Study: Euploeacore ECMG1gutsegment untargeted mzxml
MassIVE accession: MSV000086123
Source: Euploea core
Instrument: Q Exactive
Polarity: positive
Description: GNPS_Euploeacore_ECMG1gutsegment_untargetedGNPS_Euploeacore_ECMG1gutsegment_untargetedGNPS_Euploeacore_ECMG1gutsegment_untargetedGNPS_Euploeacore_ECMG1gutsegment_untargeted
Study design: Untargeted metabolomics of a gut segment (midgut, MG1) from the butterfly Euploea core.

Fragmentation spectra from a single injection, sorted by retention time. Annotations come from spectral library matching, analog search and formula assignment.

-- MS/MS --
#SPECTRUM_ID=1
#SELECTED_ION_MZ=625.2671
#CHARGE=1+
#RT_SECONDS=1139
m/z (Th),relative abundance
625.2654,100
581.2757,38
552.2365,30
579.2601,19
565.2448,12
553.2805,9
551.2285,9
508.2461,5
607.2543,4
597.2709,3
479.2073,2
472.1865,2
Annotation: Likely formula C35H36N4O7 ([M+H]+, ion C35H37N4O7+).
Peak formulas, by exact mass: 472.1865: C27H26N3O5+ | 551.2285: C32H31N4O5+ (C3H6O2 lost) | 552.2365: C34H34NO6+ (CH3N3O lost) | 553.2805: C33H37N4O4+ (C2O3 lost) | 565.2448: C33H33N4O5+ (C2H4O2 lost) | 579.2601: C34H35N4O5+ (CH2O2 lost) | 581.2757: C34H37N4O5+ (CO2 lost) | 597.2709: C34H37N4O6+ (CO lost) | 607.2543: C35H35N4O6+ (H2O lost) | 625.2654: C35H37N4O7+ precursor

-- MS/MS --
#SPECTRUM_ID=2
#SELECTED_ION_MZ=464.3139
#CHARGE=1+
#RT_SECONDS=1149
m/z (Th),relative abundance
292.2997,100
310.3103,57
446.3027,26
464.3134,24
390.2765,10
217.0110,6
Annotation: [M+H]+ of LPE O-18:2, C23H46NO6P.
Peak formulas, by exact mass: 292.2997: C20H38N+ | 310.3103: C20H40NO+ | 390.2765: C20H41NO4P+ (C3H6O2 lost) | 446.3027: C23H45NO5P+ (H2O lost) | 464.3134: C23H47NO6P+ precursor

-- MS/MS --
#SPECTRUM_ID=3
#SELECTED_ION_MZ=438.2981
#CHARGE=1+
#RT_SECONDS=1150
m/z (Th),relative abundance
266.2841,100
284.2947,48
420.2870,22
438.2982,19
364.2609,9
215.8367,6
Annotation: Lipid LPE O-16:1 (C21H44NO6P, [M+H]+), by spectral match.
Peak formulas, by exact mass: 266.2841: C18H36N+ | 284.2947: C18H38NO+ | 364.2609: C18H39NO4P+ (C3H6O2 lost) | 420.2870: C21H43NO5P+ (H2O lost) | 438.2982: C21H45NO6P+ precursor

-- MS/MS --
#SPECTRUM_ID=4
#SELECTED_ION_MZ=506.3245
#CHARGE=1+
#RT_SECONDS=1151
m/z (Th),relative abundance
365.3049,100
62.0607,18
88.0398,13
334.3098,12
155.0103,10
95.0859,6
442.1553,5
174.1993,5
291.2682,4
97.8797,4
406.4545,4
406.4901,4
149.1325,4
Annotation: Fragments are those of a lysophosphatidylethanolamine. Mass fits LPE 20:2, C25H48NO7P, as [M+H]+. The chain is known only by its carbons and double bonds.
Peak formulas, by exact mass: 62.0607: C2H8NO+ | 88.0398: C3H6NO2+ | 95.0859: C7H11+ | 149.1325: C11H17+ | 155.0103: C3H8O5P+ | 291.2682: C20H35O+ | 334.3098: C22H40NO+ | 365.3049: C23H41O3+

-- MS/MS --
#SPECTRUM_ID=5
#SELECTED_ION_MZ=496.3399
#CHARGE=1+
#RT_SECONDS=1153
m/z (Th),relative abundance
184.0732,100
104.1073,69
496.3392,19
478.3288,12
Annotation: [M+H]+ of LPC 16:0, C24H50NO7P (rule-based lipid annotation). The spectrum gives chain length, not branching or attachment site.
Peak formulas, by exact mass: 104.1073: C5H14NO+ | 184.0732: C5H15NO4P+ | 478.3288: C24H49NO6P+ (H2O lost) | 496.3392: C24H51NO7P+ precursor

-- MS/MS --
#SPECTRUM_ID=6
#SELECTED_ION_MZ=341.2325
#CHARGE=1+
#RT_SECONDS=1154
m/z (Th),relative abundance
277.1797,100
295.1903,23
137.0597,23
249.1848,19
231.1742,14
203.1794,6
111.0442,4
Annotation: Likely formula C19H32O5 ([M+H]+, ion C19H33O5+).
Structure candidates for C19H32O5 [M+H]+, most likely first: COC(=O)CCCCCCCCCCC1(OC)OC(=O)C(C)=C1C, p=0.26 | CCOC(=O)CCCCCCCCCCC1(O)OC(=O)C(C)=C1C (in silico), p=0.03 | other, p=0.71
Peak formulas, by exact mass: 111.0442: C6H7O2+ | 137.0597: C8H9O2+ | 203.1794: C15H23+ | 231.1742: C16H23O+ | 249.1848: C16H25O2+ (C3H8O3 lost) | 277.1797: C17H25O3+ (C2H8O2 lost) | 295.1903: C17H27O4+ (C2H6O lost)

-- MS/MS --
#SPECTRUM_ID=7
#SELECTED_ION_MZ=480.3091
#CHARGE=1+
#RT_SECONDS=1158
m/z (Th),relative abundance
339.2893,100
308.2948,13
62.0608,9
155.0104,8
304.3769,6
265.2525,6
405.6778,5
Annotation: Level 3: LPE 18:1 | C23H46NO7P | [M+H]+. The chain is known only by its carbons and double bonds.
Peak formulas, by exact mass: 62.0608: C2H8NO+ | 155.0104: C3H8O5P+ | 265.2525: C18H33O+ | 308.2948: C20H38NO+ | 339.2893: C21H39O3+

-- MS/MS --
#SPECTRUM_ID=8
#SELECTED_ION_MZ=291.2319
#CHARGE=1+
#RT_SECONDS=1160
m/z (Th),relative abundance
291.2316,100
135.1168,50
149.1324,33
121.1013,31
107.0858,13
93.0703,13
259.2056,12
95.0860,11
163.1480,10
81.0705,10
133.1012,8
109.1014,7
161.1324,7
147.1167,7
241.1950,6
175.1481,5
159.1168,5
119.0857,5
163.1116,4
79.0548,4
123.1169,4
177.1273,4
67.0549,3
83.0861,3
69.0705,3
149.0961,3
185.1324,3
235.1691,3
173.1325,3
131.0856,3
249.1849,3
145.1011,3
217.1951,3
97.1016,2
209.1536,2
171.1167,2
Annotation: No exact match. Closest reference: FA 18:3;O ([M+H-H2O]+ 277.2162), shifted by +14.0157 (+CH2). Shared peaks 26, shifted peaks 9. Ion formula C19H31O2+. Most simply one more CH2 (methylated form or homolog), position undetermined. The scaffold is a hypothesis.
Peak formulas, by exact mass: 79.0548: C6H7+ | 81.0705: C6H9+ | 83.0861: C6H11+ | 93.0703: C7H9+ | 95.0860: C7H11+ | 97.1016: C7H13+ | 107.0858: C8H11+ | 109.1014: C8H13+ | 119.0857: C9H11+ | 121.1013: C9H13+ | 123.1169: C9H15+ | 131.0856: C10H11+ | 133.1012: C10H13+ | 135.1168: C10H15+ | 145.1011: C11H13+ | 147.1167: C11H15+ | 149.0961: C10H13O+ | 149.1324: C11H17+ | 159.1168: C12H15+ | 161.1324: C12H17+ | 163.1116: C11H15O+ | 163.1480: C12H19+ | 173.1325: C13H17+ | 175.1481: C13H19+ | 177.1273: C12H17O+ | 209.1536: C13H21O2+ (C6H10 lost) | 217.1951: C16H25+ (C3H6O2 lost) | 235.1691: C15H23O2+ (C4H8 lost) | 241.1950: C18H25+ (CH6O2 lost) | 259.2056: C18H27O+ (CH4O lost) | 291.2316: C19H31O2+ precursor

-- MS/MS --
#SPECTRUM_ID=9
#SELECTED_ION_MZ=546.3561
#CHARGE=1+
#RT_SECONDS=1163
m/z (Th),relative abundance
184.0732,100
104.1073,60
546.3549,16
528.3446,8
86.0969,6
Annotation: Level 3: LPC 20:3 | C28H52NO7P | [M+H]+. Double-bond position and branching are not determined.
Peak formulas, by exact mass: 86.0969: C5H12N+ | 104.1073: C5H14NO+ | 184.0732: C5H15NO4P+ | 528.3446: C28H51NO6P+ (H2O lost) | 546.3549: C28H53NO7P+ precursor

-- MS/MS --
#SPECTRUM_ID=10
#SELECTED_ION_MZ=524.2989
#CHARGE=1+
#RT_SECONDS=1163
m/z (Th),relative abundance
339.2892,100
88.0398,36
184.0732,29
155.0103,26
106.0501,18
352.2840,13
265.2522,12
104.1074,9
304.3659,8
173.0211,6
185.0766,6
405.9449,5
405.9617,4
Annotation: Likely formula C24H46NO9P ([M+H]+, ion C24H47NO9P+).
Peak formulas, by exact mass: 88.0398: C3H6NO2+ | 104.1074: C5H14NO+ | 106.0501: C3H8NO3+ | 155.0103: C3H8O5P+ | 173.0211: C3H10O6P+ | 184.0732: C5H15NO4P+ | 265.2522: C18H33O+ | 339.2892: C21H39O3+ | 352.2840: C21H38NO3+

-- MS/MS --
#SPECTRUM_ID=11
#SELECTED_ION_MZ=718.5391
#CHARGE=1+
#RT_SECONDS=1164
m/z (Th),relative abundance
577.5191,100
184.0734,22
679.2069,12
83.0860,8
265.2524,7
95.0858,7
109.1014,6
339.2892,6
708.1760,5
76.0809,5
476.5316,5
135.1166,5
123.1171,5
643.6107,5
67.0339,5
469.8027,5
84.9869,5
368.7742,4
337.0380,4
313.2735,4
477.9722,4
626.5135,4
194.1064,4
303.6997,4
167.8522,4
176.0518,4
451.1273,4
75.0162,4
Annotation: Composition C39H77NO8P+; not identified further. Class: Glycerophospholipids.
Peak formulas, by exact mass: 83.0860: C6H11+ | 95.0858: C7H11+ | 109.1014: C8H13+ | 123.1171: C9H15+ | 135.1166: C10H15+ | 184.0734: C5H15NO4P+ | 265.2524: C18H33O+ | 313.2735: C19H37O3+ | 339.2892: C21H39O3+ | 577.5191: C37H69O4+ | 626.5135: C33H73NO7P+ (C6H4O lost)

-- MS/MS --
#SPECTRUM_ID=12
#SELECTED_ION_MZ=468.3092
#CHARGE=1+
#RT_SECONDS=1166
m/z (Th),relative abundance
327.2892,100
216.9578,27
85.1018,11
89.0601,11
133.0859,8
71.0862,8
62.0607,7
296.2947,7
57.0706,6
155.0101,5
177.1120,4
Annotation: LPE 17:0, C22H46NO7P, [M+H]+; lysophosphatidylethanolamine by its class-specific fragments. Branching and the place of the chain on the backbone are not determined.
Peak formulas, by exact mass: 57.0706: C4H9+ | 62.0607: C2H8NO+ | 71.0862: C5H11+ | 85.1018: C6H13+ | 89.0601: C4H9O2+ | 133.0859: C6H13O3+ | 155.0101: C3H8O5P+ | 177.1120: C8H17O4+ | 296.2947: C19H38NO+ | 327.2892: C20H39O3+

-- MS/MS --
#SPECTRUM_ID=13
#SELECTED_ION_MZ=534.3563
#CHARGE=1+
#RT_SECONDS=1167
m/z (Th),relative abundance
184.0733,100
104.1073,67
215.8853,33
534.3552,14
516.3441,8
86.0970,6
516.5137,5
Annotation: LPC 19:2, C27H52NO7P, [M+H]+; lysophosphatidylcholine by its class-specific fragments. The chain is known only by its carbons and double bonds.
Peak formulas, by exact mass: 86.0970: C5H12N+ | 104.1073: C5H14NO+ | 184.0733: C5H15NO4P+ | 516.3441: C27H51NO6P+ (H2O lost) | 534.3552: C27H53NO7P+ precursor

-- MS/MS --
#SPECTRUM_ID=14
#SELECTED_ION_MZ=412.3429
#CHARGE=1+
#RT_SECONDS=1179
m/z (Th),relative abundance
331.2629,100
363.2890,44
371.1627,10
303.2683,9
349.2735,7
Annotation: Likely formula C24H42O4 ([M+NH4]+, ion C24H46NO4+).
Structure candidates for C24H42O4 [M+NH4]+, most likely first: dimethyl docosa-10,12-dienedioate, COC(=O)CCCCCCCCC=CC=CCCCCCCCCC(=O)OC, p=0.28 | dimethyl 2,3-bis(non-8-enyl)butanedioate, C=CCCCCCCCC(C(=O)OC)C(CCCCCCCC=C)C(=O)OC, p=0.03 | other, p=0.69
Peak formulas, by exact mass: 303.2683: C21H35O+ | 331.2629: C22H35O2+ (C2H11NO2 lost) | 349.2735: C22H37O3+ (C2H9NO lost) | 363.2890: C23H39O3+ (CH7NO lost)

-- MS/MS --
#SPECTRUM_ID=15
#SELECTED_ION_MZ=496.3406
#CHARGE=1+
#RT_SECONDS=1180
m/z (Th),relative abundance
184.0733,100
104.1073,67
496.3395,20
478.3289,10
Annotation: Fragments are those of a lysophosphatidylcholine. Mass fits LPC 16:0, C24H50NO7P, as [M+H]+. The spectrum gives chain length, not branching or attachment site.
Peak formulas, by exact mass: 104.1073: C5H14NO+ | 184.0733: C5H15NO4P+ | 478.3289: C24H49NO6P+ (H2O lost) | 496.3395: C24H51NO7P+ precursor

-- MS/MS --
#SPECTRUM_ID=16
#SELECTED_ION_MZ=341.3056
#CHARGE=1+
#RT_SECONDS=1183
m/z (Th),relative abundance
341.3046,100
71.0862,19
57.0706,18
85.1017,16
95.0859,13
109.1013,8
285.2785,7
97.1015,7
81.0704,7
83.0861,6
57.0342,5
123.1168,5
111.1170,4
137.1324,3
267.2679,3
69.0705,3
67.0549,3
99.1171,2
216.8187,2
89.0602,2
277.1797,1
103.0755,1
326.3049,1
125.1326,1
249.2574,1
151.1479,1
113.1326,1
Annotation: Composition C21H41O3+; not identified further.
Peak formulas, by exact mass: 57.0342: C3H5O+ | 57.0706: C4H9+ | 67.0549: C5H7+ | 69.0705: C5H9+ | 71.0862: C5H11+ | 81.0704: C6H9+ | 83.0861: C6H11+ | 85.1017: C6H13+ | 95.0859: C7H11+ | 97.1015: C7H13+ | 99.1171: C7H15+ | 103.0755: C5H11O2+ | 109.1013: C8H13+ | 111.1170: C8H15+ | 113.1326: C8H17+ | 123.1168: C9H15+ | 125.1326: C9H17+ | 137.1324: C10H17+ | 151.1479: C11H19+ | 249.2574: C18H33+ (C3H8O3 lost) | 267.2679: C18H35O+ (C3H6O2 lost) | 285.2785: C18H37O2+ (C3H4O lost) | 341.3046: C21H41O3+ precursor

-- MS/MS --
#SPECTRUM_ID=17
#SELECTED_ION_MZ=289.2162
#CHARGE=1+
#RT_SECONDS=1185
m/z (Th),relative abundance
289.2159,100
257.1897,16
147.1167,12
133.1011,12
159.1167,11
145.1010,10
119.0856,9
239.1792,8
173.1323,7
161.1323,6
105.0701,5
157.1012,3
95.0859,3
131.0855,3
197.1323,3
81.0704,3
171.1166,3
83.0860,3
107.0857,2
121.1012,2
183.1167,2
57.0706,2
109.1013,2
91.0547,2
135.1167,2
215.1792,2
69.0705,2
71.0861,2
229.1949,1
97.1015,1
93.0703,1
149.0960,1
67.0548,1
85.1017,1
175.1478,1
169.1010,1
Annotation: Composition C19H29O2+; not identified further.
Peak formulas, by exact mass: 57.0706: C4H9+ | 67.0548: C5H7+ | 69.0705: C5H9+ | 71.0861: C5H11+ | 81.0704: C6H9+ | 83.0860: C6H11+ | 85.1017: C6H13+ | 91.0547: C7H7+ | 93.0703: C7H9+ | 95.0859: C7H11+ | 97.1015: C7H13+ | 105.0701: C8H9+ | 107.0857: C8H11+ | 109.1013: C8H13+ | 119.0856: C9H11+ | 121.1012: C9H13+ | 131.0855: C10H11+ | 133.1011: C10H13+ | 135.1167: C10H15+ | 145.1010: C11H13+ | 147.1167: C11H15+ | 149.0960: C10H13O+ | 157.1012: C12H13+ | 159.1167: C12H15+ | 161.1323: C12H17+ | 171.1166: C13H15+ | 173.1323: C13H17+ | 175.1478: C13H19+ | 215.1792: C16H23+ (C3H6O2 lost) | 229.1949: C17H25+ (C2H4O2 lost) | 239.1792: C18H23+ (CH6O2 lost) | 257.1897: C18H25O+ (CH4O lost) | 289.2159: C19H29O2+ precursor

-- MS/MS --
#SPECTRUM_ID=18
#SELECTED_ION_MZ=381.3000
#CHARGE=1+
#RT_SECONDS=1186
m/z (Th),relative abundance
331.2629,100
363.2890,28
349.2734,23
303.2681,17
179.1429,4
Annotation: Composition C23H41O4+; not identified further.
Peak formulas, by exact mass: 179.1429: C12H19O+ | 303.2681: C21H35O+ (C2H6O3 lost) | 331.2629: C22H35O2+ (CH6O2 lost) | 349.2734: C22H37O3+ (CH4O lost) | 363.2890: C23H39O3+ (H2O lost)
